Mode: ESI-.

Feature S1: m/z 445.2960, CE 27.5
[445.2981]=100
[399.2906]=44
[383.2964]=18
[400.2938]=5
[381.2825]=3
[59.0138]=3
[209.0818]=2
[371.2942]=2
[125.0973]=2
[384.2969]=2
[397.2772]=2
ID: Ion formula C27H41O5-; adduct and structure open.
Peak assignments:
- 59.0138: C2H3O2-
- 125.0973: C8H13O-
- 209.0818: C11H13O4-
- 383.2964: C26H39O2- loss of CH2O3
- 399.2906: C26H39O3- loss of CH2O2
- 445.2981: C27H41O5- (precursor)

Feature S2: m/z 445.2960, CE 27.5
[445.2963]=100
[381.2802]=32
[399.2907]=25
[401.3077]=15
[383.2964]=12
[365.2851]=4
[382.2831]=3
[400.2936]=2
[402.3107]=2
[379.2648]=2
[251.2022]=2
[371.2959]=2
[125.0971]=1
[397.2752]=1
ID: Ion formula C27H41O5-; adduct and structure open.
Peak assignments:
- 125.0971: C8H13O-
- 251.2022: C16H27O2-
- 365.2851: C26H37O- loss of CH4O4
- 371.2959: C25H39O2- loss of C2H2O3
- 379.2648: C26H35O2- loss of CH6O3
- 381.2802: C26H37O2- loss of CH2O2 + H2O
- 383.2964: C26H39O2- loss of CH2O3
- 397.2752: C26H37O3- loss of CH4O2
- 399.2907: C26H39O3- loss of CH2O2
- 401.3077: C26H41O3- loss of CO2
- 445.2963: C27H41O5- (precursor)

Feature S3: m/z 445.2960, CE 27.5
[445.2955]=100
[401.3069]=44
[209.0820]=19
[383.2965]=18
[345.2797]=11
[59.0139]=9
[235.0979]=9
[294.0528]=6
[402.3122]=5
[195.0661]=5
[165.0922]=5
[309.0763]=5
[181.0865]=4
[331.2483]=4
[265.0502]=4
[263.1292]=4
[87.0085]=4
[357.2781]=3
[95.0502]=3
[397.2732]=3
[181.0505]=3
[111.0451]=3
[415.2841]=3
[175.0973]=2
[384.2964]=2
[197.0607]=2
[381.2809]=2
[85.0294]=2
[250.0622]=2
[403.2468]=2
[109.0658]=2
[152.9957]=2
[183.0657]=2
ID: Ion formula C27H41O5-; adduct and structure open.
Peak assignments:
- 59.0139: C2H3O2-
- 85.0294: C4H5O2-
- 87.0085: C3H3O3-
- 95.0502: C6H7O-
- 109.0658: C7H9O-
- 111.0451: C6H7O2-
- 165.0922: C10H13O2-
- 175.0973: C8H15O4-
- 181.0505: C9H9O4-
- 181.0865: C10H13O3-
- 183.0657: C9H11O4-
- 195.0661: C10H11O4-
- 197.0607: C13H9O2-
- 209.0820: C11H13O4-
- 235.0979: C13H15O4-
- 263.1292: C15H19O4-
- 331.2483: C18H35O5-
- 345.2797: C23H37O2-
- 381.2809: C26H37O2- loss of CH2O2 + H2O
- 383.2965: C26H39O2- loss of CH2O3
- 401.3069: C26H41O3- loss of CO2
- 445.2955: C27H41O5- (precursor)

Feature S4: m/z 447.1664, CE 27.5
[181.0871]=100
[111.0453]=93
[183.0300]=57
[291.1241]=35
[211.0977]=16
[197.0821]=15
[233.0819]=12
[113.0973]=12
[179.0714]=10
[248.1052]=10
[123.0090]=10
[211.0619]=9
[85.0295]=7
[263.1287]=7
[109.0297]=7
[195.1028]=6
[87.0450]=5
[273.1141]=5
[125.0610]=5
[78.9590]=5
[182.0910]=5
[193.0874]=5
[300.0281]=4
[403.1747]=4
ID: Ion formula probably C23H27O9-.
Peak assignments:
- 85.0295: C4H5O2-
- 87.0450: C4H7O2-
- 109.0297: C6H5O2-
- 111.0453: C6H7O2-
- 113.0973: C7H13O-
- 125.0610: C7H9O2-
- 179.0714: C10H11O3-
- 181.0871: C10H13O3-
- 183.0300: C8H7O5-
- 193.0874: C11H13O3-
- 195.1028: C11H15O3-
- 197.0821: C10H13O4-
- 211.0619: C10H11O5-
- 211.0977: C11H15O4-
- 233.0819: C13H13O4-
- 248.1052: C14H16O4-•
- 263.1287: C15H19O4-
- 273.1141: C16H17O4-
- 291.1241: C16H19O5-

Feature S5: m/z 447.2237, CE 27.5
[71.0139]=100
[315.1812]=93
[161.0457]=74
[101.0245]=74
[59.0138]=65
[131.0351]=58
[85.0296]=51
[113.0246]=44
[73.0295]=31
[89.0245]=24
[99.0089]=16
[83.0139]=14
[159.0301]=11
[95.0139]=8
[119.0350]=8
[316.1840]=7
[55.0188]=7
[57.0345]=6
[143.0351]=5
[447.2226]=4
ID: Ion formula C21H35O10-; adduct and structure open. Class: Prenol lipids.
Peak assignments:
- 55.0188: C3H3O-
- 57.0345: C3H5O-
- 59.0138: C2H3O2-
- 71.0139: C3H3O2-
- 73.0295: C3H5O2-
- 83.0139: C4H3O2-
- 85.0296: C4H5O2-
- 89.0245: C3H5O3-
- 95.0139: C5H3O2-
- 99.0089: C4H3O3-
- 101.0245: C4H5O3-
- 113.0246: C5H5O3-
- 119.0350: C4H7O4-
- 131.0351: C5H7O4-
- 143.0351: C6H7O4-
- 159.0301: C6H7O5-
- 161.0457: C6H9O5-
- 315.1812: C16H27O6-
- 447.2226: C21H35O10- (precursor)

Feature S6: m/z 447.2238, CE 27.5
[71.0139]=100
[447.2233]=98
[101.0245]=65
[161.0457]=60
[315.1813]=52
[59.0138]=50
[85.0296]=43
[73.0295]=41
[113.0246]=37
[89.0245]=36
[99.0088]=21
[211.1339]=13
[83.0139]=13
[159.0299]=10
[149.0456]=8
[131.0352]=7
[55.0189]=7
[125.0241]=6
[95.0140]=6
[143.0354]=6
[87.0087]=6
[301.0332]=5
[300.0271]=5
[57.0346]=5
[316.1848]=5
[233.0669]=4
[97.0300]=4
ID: Ion C21H35O10-, likely [M-H]- of C21H36O10; structure open. Class: Prenol lipids.
Peak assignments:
- 55.0189: C3H3O-
- 57.0346: C3H5O-
- 59.0138: C2H3O2-
- 71.0139: C3H3O2-
- 73.0295: C3H5O2-
- 83.0139: C4H3O2-
- 85.0296: C4H5O2-
- 87.0087: C3H3O3-
- 89.0245: C3H5O3-
- 95.0140: C5H3O2-
- 97.0300: C5H5O2-
- 99.0088: C4H3O3-
- 101.0245: C4H5O3-
- 113.0246: C5H5O3-
- 125.0241: C6H5O3-
- 131.0352: C5H7O4-
- 143.0354: C6H7O4-
- 149.0456: C5H9O5-
- 159.0299: C6H7O5-
- 161.0457: C6H9O5-
- 211.1339: C12H19O3-
- 233.0669: C9H13O7-
- 315.1813: C16H27O6-
- 447.2233: C21H35O10- (precursor)

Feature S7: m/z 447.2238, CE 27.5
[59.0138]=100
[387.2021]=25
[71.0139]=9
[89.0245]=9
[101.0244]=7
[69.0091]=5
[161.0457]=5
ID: Ion formula C21H35O10-; adduct and structure open. Class: Prenol lipids.
Peak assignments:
- 59.0138: C2H3O2-
- 71.0139: C3H3O2-
- 89.0245: C3H5O3-
- 101.0244: C4H5O3-
- 161.0457: C6H9O5-
- 387.2021: C19H31O8- loss of C2H4O2

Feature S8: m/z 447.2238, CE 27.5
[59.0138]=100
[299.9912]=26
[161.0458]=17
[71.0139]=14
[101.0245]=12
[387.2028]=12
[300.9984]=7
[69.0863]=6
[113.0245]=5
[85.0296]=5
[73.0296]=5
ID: Ion formula C21H35O10-; adduct and structure open. Class: Prenol lipids.
Peak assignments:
- 59.0138: C2H3O2-
- 71.0139: C3H3O2-
- 73.0296: C3H5O2-
- 85.0296: C4H5O2-
- 101.0245: C4H5O3-
- 113.0245: C5H5O3-
- 161.0458: C6H9O5-
- 387.2028: C19H31O8- loss of C2H4O2

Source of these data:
Species named by the depositors: Callistemon rigidus
Instrument: Q Exactive
Data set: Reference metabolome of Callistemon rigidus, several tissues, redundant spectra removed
